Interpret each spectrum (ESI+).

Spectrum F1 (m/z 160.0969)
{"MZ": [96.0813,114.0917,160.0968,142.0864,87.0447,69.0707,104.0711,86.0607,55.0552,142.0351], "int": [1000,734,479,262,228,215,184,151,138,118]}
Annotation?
Likely formula C7H13NO3 ([M+H]+, ion C7H14NO3+). (p = 0.94). Collision energy 27.5.
Peak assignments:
  160.0968 precursor
  142.0864 C7H12NO2+
  114.0917 C6H12NO+
  104.0711 C4H10NO2+
  96.0813 C6H10N+
  87.0447 C4H7O2+
  86.0607 C4H8NO+
  69.0707 C5H9+
  55.0552 C4H7+
Possible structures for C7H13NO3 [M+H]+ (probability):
  5-hydroxy-6-methylpiperidine-2-carboxylic acid, CC1NC(C(=O)O)CCC1O (6%)
  3-hydroxy-6-methylpiperidine-2-carboxylic acid, CC1CCC(O)C(C(=O)O)N1 (4%)
  7-hydroxyazepane-2-carboxylic acid, O=C(O)C1CCCCC(O)N1 (3%)
  none of these (87%)

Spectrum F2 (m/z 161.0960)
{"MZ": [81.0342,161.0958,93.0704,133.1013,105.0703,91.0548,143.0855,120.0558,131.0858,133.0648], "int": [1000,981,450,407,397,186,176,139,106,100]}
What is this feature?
Composition C11H13O+; not identified further. (p = 1.00). Collision energy 27.5.
Peak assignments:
  161.0958 precursor
  143.0855 C11H11+
  133.1013 C10H13+
  133.0648 C9H9O+
  131.0858 C10H11+
  105.0703 C8H9+
  93.0704 C7H9+
  91.0548 C7H7+
  81.0342 C5H5O+

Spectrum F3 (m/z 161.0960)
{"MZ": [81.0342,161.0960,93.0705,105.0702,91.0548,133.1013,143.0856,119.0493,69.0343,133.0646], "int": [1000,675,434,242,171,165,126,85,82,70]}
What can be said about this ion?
Composition C11H13O+; not identified further. (p = 1.00). Collision energy 27.5.
Peak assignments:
  161.0960 precursor
  143.0856 C11H11+
  133.1013 C10H13+
  133.0646 C9H9O+
  119.0493 C8H7O+
  105.0702 C8H9+
  93.0705 C7H9+
  91.0548 C7H7+
  81.0342 C5H5O+
  69.0343 C4H5O+

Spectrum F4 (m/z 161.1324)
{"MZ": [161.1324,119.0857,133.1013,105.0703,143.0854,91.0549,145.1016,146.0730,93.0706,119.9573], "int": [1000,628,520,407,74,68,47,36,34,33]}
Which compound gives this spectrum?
Composition C12H17+; not identified further. (p = 1.00). Collision energy 27.5.
Peak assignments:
  161.1324 precursor
  145.1016 C11H13+
  133.1013 C10H13+
  119.0857 C9H11+
  105.0703 C8H9+
  93.0706 C7H9+
  91.0549 C7H7+
Possible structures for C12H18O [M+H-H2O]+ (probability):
  1-ethenyl-2-methyl-5-prop-1-en-2-ylcyclohex-2-en-1-ol, C=CC1(O)CC(C(=C)C)CC=C1C (12%)
  3-(6,6-dimethyl-2-bicyclo[3.1.1]hept-2-enyl)prop-2-en-1-ol, CC1(C)C2CC=C(C=CCO)C1C2 (4%)
  none of these (84%)

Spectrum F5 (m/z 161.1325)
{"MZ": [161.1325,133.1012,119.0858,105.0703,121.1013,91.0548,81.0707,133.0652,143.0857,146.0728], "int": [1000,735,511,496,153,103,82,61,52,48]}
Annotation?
Composition C12H17+; not identified further. (p = 1.00). Collision energy 27.5.
Peak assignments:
  161.1325 precursor
  133.1012 C10H13+
  121.1013 C9H13+
  119.0858 C9H11+
  105.0703 C8H9+
  91.0548 C7H7+
  81.0707 C6H9+

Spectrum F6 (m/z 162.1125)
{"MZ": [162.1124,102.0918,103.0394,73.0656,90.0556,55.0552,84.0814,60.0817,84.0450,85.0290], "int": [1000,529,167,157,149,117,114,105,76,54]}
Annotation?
Composition C7H16NO3+; not identified further. Class: Carboxylic acids and derivatives. (p = 1.00). Collision energy 27.5.
Peak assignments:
  162.1124 precursor
  103.0394 C4H7O3+
  102.0918 C5H12NO+
  90.0556 C3H8NO2+
  85.0290 C4H5O2+
  84.0814 C5H10N+
  84.0450 C4H6NO+
  73.0656 C4H9O+
  60.0817 C3H10N+
  55.0552 C4H7+

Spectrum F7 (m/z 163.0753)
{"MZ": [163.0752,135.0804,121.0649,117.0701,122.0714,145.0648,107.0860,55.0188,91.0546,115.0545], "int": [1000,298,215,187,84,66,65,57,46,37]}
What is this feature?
Composition C10H11O2+; not identified further. (p = 1.00). Collision energy 27.5.
Peak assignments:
  163.0752 precursor
  145.0648 C10H9O+
  135.0804 C9H11O+
  121.0649 C8H9O+
  117.0701 C9H9+
  115.0545 C9H7+
  107.0860 C8H11+
  91.0546 C7H7+
  55.0188 C3H3O+

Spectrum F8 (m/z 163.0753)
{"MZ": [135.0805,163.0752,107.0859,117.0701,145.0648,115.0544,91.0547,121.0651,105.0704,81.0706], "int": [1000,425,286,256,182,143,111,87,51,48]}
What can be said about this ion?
Composition C10H11O2+; not identified further. (p = 1.00). Collision energy 27.5.
Peak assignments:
  163.0752 precursor
  145.0648 C10H9O+
  135.0805 C9H11O+
  121.0651 C8H9O+
  117.0701 C9H9+
  115.0544 C9H7+
  107.0859 C8H11+
  105.0704 C8H9+
  91.0547 C7H7+
  81.0706 C6H9+

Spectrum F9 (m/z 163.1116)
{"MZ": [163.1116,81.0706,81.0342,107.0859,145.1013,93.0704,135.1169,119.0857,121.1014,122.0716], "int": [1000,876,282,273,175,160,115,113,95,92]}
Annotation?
Composition C11H15O+; not identified further. (p = 1.00). Collision energy 27.5.
Peak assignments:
  163.1116 precursor
  145.1013 C11H13+
  135.1169 C10H15+
  121.1014 C9H13+
  119.0857 C9H11+
  107.0859 C8H11+
  93.0704 C7H9+
  81.0706 C6H9+
  81.0342 C5H5O+

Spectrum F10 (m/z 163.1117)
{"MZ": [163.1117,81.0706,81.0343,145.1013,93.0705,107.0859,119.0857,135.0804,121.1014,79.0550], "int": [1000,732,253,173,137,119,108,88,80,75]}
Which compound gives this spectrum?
Composition C11H15O+; not identified further. (p = 1.00). Collision energy 27.5.
Peak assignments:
  163.1117 precursor
  145.1013 C11H13+
  135.0804 C9H11O+
  121.1014 C9H13+
  119.0857 C9H11+
  107.0859 C8H11+
  93.0705 C7H9+
  81.0706 C6H9+
  81.0343 C5H5O+
  79.0550 C6H7+

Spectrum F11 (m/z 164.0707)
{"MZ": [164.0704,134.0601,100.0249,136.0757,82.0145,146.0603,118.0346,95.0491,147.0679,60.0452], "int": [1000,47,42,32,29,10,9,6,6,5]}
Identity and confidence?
Likely formula C9H9NO2 ([M+H]+, ion C9H10NO2+). (p = 0.94). Collision energy 27.5.
Peak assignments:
  164.0704 precursor
  147.0679 C9H9NO+•
  146.0603 C9H8NO+
  136.0757 C8H10NO+
  134.0601 C8H8NO+
  95.0491 C6H7O+
  60.0452 C2H6NO+
Possible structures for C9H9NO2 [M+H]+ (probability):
  4-methyl-5,8-dihydropyrano[3,4-b]pyridin-6-one, Cc1ccnc2c1CC(=O)OC2 (17%)
  5-oxo-2,3-dihydro-1H-indolizine-3-carbaldehyde, O=CC1CCc2cccc(=O)n21 (11%)
  Gentianidine, Cc1cc2c(cn1)C(=O)OCC2 (8%)
  none of these (64%)

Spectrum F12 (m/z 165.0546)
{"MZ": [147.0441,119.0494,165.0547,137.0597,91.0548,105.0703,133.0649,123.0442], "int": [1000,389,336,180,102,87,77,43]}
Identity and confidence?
Composition C9H9O3+; not identified further. Class: Cinnamic acids and derivatives. (p = 1.00). Collision energy 27.5.
Peak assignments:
  165.0547 precursor
  147.0441 C9H7O2+
  137.0597 C8H9O2+
  123.0442 C7H7O2+
  119.0494 C8H7O+
  91.0548 C7H7+

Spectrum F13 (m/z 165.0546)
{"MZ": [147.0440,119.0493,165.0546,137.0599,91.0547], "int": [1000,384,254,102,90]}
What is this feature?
Composition C9H9O3+; not identified further. (p = 1.00). Collision energy 27.5.
Peak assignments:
  165.0546 precursor
  147.0440 C9H7O2+
  137.0599 C8H9O2+
  119.0493 C8H7O+
  91.0547 C7H7+

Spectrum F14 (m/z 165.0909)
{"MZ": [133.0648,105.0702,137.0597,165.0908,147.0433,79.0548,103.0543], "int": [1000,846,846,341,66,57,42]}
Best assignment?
[M+H]+, C10H12O2, CC=Cc1ccc(O)c(OC)c1, Isoeugenol [level 2]. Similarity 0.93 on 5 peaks. Collision energy 27.5.
Peak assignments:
  165.0908 precursor
  137.0597 C8H9O2+
  133.0648 C9H9O+
  105.0702 C8H9+

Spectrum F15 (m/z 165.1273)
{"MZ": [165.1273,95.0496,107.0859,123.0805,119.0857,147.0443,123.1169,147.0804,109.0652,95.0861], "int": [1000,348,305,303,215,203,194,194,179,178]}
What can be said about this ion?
Composition C11H17O+; not identified further. (p = 1.00). Collision energy 27.5.
Peak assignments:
  165.1273 precursor
  123.1169 C9H15+
  123.0805 C8H11O+
  119.0857 C9H11+
  109.0652 C7H9O+
  107.0859 C8H11+
  95.0861 C7H11+
  95.0496 C6H7O+

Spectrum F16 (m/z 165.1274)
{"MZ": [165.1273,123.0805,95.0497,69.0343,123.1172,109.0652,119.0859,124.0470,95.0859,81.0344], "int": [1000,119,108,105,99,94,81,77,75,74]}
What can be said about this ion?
Composition C11H17O+; not identified further. (p = 1.00). Collision energy 27.5.
Peak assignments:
  165.1273 precursor
  123.1172 C9H15+
  123.0805 C8H11O+
  119.0859 C9H11+
  109.0652 C7H9O+
  95.0859 C7H11+
  95.0497 C6H7O+
  81.0344 C5H5O+
  69.0343 C4H5O+

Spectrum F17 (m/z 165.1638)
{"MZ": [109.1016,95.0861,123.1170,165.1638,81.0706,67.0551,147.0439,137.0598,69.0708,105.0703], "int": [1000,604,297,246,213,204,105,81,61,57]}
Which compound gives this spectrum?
Composition C12H21+; not identified further. (p = 1.00). Collision energy 27.5.
Peak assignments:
  165.1638 precursor
  123.1170 C9H15+
  109.1016 C8H13+
  95.0861 C7H11+
  81.0706 C6H9+
  69.0708 C5H9+
  67.0551 C5H7+

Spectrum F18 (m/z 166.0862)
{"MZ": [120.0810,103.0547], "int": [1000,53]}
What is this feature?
Putatively Phenylalanine (C9H11NO2, [M+H]+): C(N)(Cc1ccccc1)C(=O)O. Collision energy 27.5.
Peak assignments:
  120.0810 C8H10N+
  103.0547 C8H7+

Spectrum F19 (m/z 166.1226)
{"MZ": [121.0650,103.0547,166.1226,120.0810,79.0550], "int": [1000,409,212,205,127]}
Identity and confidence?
Composition C10H16NO+; not identified further. (p = 1.00). Collision energy 27.5.
Peak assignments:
  166.1226 precursor
  121.0650 C8H9O+
  120.0810 C8H10N+
  103.0547 C8H7+
  79.0550 C6H7+

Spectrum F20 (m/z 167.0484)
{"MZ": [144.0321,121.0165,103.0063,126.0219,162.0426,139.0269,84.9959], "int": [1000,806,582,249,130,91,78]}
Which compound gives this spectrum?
No confident match or formula. Collision energy 27.5.

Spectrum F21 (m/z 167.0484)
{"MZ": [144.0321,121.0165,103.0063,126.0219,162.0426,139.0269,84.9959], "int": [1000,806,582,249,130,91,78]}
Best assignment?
Unassigned. Collision energy 27.5.

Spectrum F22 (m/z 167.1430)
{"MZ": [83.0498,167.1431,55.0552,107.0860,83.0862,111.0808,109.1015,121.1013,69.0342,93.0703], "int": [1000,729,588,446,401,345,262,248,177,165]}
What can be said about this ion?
Likely formula C11H18O ([M+H]+, ion C11H19O+). (p = 0.98). Collision energy 27.5.
Peak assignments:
  167.1431 precursor
  121.1013 C9H13+
  111.0808 C7H11O+
  109.1015 C8H13+
  107.0860 C8H11+
  93.0703 C7H9+
  83.0862 C6H11+
  83.0498 C5H7O+
  69.0342 C4H5O+
  55.0552 C4H7+

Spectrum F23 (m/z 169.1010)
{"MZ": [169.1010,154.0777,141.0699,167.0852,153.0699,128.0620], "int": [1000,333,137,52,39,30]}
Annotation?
Composition C13H13+; not identified further. (p = 1.00). Collision energy 27.5.
Peak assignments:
  169.1010 precursor
  154.0777 C12H10+•
  153.0699 C12H9+
  141.0699 C11H9+

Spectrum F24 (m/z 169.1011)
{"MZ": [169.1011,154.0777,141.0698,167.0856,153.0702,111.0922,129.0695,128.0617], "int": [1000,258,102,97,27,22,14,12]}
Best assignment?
Composition C13H13+; not identified further. (p = 1.00). Collision energy 27.5.
Peak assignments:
  169.1011 precursor
  154.0777 C12H10+•
  153.0702 C12H9+
  141.0698 C11H9+
  129.0695 C10H9+

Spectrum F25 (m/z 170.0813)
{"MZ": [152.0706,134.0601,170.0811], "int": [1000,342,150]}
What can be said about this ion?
Best structure, with high confidence: pyridoxine, Cc1ncc(CO)c(CO)c1O (C8H11NO3, [M+H]+). (p = 0.91). Collision energy 27.5.
Peak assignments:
  170.0811 precursor
  152.0706 C8H10NO2+
  134.0601 C8H8NO+
Possible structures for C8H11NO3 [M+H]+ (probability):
  pyridoxine, Cc1ncc(CO)c(CO)c1O (91%)
  none of these (9%)

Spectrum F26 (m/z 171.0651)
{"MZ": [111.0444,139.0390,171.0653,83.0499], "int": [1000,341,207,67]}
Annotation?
Likely formula C8H10O4 ([M+H]+, ion C8H11O4+). (p = 0.90). Collision energy 27.5.
Peak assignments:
  171.0653 precursor
  139.0390 C7H7O3+
  111.0444 C6H7O2+
  83.0499 C5H7O+

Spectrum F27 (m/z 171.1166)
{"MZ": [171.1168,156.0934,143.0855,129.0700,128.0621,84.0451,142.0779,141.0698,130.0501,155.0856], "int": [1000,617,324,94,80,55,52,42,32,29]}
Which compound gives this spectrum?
Composition C13H15+; not identified further. (p = 0.99). Collision energy 27.5.
Peak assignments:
  171.1168 precursor
  156.0934 C12H12+•
  155.0856 C12H11+
  143.0855 C11H11+
  141.0698 C11H9+
  129.0700 C10H9+
  128.0621 C10H8+•

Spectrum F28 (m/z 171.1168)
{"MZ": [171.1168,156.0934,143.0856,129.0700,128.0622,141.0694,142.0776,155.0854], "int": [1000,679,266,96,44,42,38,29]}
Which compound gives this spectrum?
Composition C13H15+; not identified further. (p = 0.99). Collision energy 27.5.
Peak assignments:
  171.1168 precursor
  156.0934 C12H12+•
  155.0854 C12H11+
  143.0856 C11H11+
  141.0694 C11H9+
  129.0700 C10H9+

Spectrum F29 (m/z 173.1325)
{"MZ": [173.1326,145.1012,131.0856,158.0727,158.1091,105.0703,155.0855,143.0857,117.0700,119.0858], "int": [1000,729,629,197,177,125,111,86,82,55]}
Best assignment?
Composition C13H17+; not identified further. (p = 1.00). Collision energy 27.5.
Peak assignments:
  173.1326 precursor
  158.1091 C12H14+•
  145.1012 C11H13+
  143.0857 C11H11+
  131.0856 C10H11+
  119.0858 C9H11+
  117.0700 C9H9+
  105.0703 C8H9+

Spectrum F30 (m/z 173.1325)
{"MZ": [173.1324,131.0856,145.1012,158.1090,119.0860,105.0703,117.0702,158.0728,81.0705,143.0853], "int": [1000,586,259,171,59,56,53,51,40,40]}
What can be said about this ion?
Composition C13H17+; not identified further. (p = 1.00). Collision energy 27.5.
Peak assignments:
  173.1324 precursor
  158.1090 C12H14+•
  145.1012 C11H13+
  143.0853 C11H11+
  131.0856 C10H11+
  119.0860 C9H11+
  117.0702 C9H9+
  105.0703 C8H9+
  81.0705 C6H9+

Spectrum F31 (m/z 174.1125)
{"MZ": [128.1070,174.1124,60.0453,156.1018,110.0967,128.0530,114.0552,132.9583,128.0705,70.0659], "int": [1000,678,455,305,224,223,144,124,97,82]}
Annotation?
Likely formula C8H15NO3 ([M+H]+, ion C8H16NO3+). (p = 0.91). Collision energy 27.5.
Peak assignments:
  174.1124 precursor
  156.1018 C8H14NO2+
  128.1070 C7H14NO+
  128.0705 C6H10NO2+
  114.0552 C5H8NO2+
  110.0967 C7H12N+
  70.0659 C4H8N+
  60.0453 C2H6NO+

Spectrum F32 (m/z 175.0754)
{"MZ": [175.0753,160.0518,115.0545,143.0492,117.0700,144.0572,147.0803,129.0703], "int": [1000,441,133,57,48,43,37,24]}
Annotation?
Composition C11H11O2+; not identified further. (p = 1.00). Collision energy 27.5.
Peak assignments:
  175.0753 precursor
  160.0518 C10H8O2+•
  147.0803 C10H11O+
  143.0492 C10H7O+
  129.0703 C10H9+
  117.0700 C9H9+
  115.0545 C9H7+
Possible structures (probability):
  Dehydrozingerone, COc1cc(C=CC(C)=O)ccc1O as [M+H-H2O]+ (27%)
  8-Methoxynaphthalene-1-ol, COc1cccc2cccc(O)c12 as [M+H]+ (6%)
  none of these (67%)

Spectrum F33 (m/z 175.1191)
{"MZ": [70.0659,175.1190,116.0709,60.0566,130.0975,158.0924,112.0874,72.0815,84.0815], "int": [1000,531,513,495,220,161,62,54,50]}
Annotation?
[M+H]+ of Arginine (C6H14N4O2); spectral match. C(CCNC(=N)N)C(N)C(=O)O. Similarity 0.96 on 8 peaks. Collision energy 27.5.
Peak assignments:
  175.1190 precursor
  158.0924 C6H12N3O2+
  130.0975 C5H12N3O+
  116.0709 C5H10NO2+ (*CCCC(N)C(=O)O)
  112.0874 C5H10N3+
  72.0815 C4H10N+
  70.0659 C4H8N+

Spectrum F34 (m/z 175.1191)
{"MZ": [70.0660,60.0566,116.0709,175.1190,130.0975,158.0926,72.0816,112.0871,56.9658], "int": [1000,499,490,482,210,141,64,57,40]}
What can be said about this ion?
Neutral formula C6H14N4O2 ([M+H]+); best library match Arginine, SMILES N=C(N)NCCCC(N)C(=O)O. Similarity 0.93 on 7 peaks. Collision energy 27.5.
Peak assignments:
  175.1190 precursor
  158.0926 C6H12N3O2+
  130.0975 C5H12N3O+
  116.0709 C5H10NO2+ (*CCCC(N)C(=O)O)
  112.0871 C5H10N3+
  72.0816 C4H10N+
  70.0660 C4H8N+

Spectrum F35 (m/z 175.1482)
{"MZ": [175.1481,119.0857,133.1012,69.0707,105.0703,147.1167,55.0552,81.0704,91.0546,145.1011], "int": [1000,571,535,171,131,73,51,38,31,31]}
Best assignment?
Composition C13H19+; not identified further. (p = 1.00). Collision energy 27.5.
Peak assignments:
  175.1481 precursor
  147.1167 C11H15+
  145.1011 C11H13+
  133.1012 C10H13+
  119.0857 C9H11+
  105.0703 C8H9+
  91.0546 C7H7+
  81.0704 C6H9+
  69.0707 C5H9+
  55.0552 C4H7+
Possible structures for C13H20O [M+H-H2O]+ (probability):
  2,5,5-trimethyl-1,3,6,7-tetrahydronaphthalen-2-ol, CC1(O)CC=C2C(=CCCC2(C)C)C1 (12%)
  CC1=CC2=CC(O)CC(C)(C)C2CC1 (in silico) (3%)
  none of these (85%)

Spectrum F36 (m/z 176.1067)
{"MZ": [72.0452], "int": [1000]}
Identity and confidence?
Likely formula C11H13NO ([M+H]+, ion C11H14NO+). (p = 0.92). Collision energy 27.5.
Peak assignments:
  72.0452 C3H6NO+

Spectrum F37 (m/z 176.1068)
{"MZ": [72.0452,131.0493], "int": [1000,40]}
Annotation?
Likely formula C11H13NO ([M+H]+, ion C11H14NO+). Class: Benzene and substituted derivatives. (p = 0.92). Collision energy 27.5.
Peak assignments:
  131.0493 C9H7O+
  72.0452 C3H6NO+

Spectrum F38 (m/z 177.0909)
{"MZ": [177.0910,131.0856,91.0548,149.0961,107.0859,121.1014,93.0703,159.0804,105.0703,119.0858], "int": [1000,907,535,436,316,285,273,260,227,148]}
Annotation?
Likely formula C11H12O2 ([M+H]+, ion C11H13O2+). (p = 0.80). Collision energy 27.5.
Peak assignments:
  177.0910 precursor
  159.0804 C11H11O+
  149.0961 C10H13O+
  131.0856 C10H11+
  121.1014 C9H13+
  119.0858 C9H11+
  107.0859 C8H11+
  105.0703 C8H9+
  93.0703 C7H9+
  91.0548 C7H7+
Possible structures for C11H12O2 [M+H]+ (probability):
  tetracyclo[6.3.0.02,6.05,9]undecane-3,11-dione, O=C1CC2C3CC(=O)C4C3CC2C14 (6%)
  2,3a,5,6,7,7a-hexahydro-1H-cyclopenta[a]pentalene-3,4-dione, O=C1CCC2=C1C1C(=O)CCC1C2 (4%)
  none of these (90%)

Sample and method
Study organism: Taxus wallichiana var. chinensis
Instrument: Q Exactive
Data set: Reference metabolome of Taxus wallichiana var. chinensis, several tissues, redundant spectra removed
